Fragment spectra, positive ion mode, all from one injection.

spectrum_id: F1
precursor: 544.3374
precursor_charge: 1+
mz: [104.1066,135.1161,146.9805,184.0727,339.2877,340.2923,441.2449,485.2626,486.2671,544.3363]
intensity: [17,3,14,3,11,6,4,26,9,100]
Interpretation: Fragments: 485.2626 C23H43NaO7P+, 135.1161 C10H15+, 104.1066 C5H14NO+. C26H52NNaO7P+; most likely C26H52NO7P as [M+Na]+. No structure assigned. Class: Glycerophospholipids. RT = 476 s

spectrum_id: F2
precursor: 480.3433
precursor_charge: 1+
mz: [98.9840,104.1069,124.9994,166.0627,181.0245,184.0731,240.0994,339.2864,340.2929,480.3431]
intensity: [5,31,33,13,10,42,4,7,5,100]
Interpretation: Main product ions: 181.0245 C5H10O5P+, 166.0627 C5H13NO3P+, 104.1069 C5H14NO+. C24H51NO6P+; most likely C24H50NO6P as [M+H]+. No structure assigned. Class: Glycerophospholipids. RT = 477 s

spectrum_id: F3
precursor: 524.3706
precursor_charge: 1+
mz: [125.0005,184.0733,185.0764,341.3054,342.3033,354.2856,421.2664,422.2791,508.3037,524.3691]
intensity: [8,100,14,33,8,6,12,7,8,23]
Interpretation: Fragment formulas: 422.2791 C24H41NO3P+, 421.2664 C21H42O6P+, 341.3054 C21H41O3+. The ion is C26H55NO7P+. Class: Glycerophospholipids. RT = 501 s

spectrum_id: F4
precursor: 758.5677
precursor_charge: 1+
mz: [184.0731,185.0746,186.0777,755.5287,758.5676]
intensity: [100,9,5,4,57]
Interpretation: Lipid PC 34:2 (C42H80NO8P, [M+H]+); chains and positions are not fixed. RT = 519 s

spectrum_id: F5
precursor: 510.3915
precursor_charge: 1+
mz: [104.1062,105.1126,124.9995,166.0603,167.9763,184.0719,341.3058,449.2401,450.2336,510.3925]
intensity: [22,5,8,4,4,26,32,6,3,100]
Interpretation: C26H57NO6P+; most likely C26H56NO6P as [M+H]+. No structure assigned. Class: Glycerophospholipids. RT = 522 s

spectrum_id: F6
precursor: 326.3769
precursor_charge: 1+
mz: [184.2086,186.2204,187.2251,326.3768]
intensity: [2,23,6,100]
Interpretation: Didecyl-dimethylammonium, CCCCCCCCCC[N+](C)(C)CCCCCCCCCC or a close isomer (C22H48N, [M]+). RT = 543 s.
Chance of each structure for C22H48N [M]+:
  Didecyl-dimethylammonium, CCCCCCCCCC[N+](C)(C)CCCCCCCCCC 96%
  something else 4%

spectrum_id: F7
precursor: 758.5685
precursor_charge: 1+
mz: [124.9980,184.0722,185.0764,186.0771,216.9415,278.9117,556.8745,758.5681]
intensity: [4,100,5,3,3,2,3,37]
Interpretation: [M+H]+ of PC 34:2, C42H80NO8P (rule-based lipid annotation). RT = 553 s

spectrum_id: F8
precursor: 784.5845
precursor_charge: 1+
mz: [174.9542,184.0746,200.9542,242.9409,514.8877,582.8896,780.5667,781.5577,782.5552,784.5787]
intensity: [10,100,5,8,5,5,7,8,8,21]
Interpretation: C44H83NO8P+; most likely C44H82NO8P as [M+H]+. No structure assigned. Class: Glycerophospholipids. RT = 572 s

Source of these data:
Organism: Homo sapiens
MS platform: maXis
Extract: ethyl acetate:methanol:water 2:2:1
Clinical group: cystic fibrosis
Material: lung tissue
Project: Cystic Fibrosis Human lung tissue
Tags: cystic fibrosis, human tissue, lung
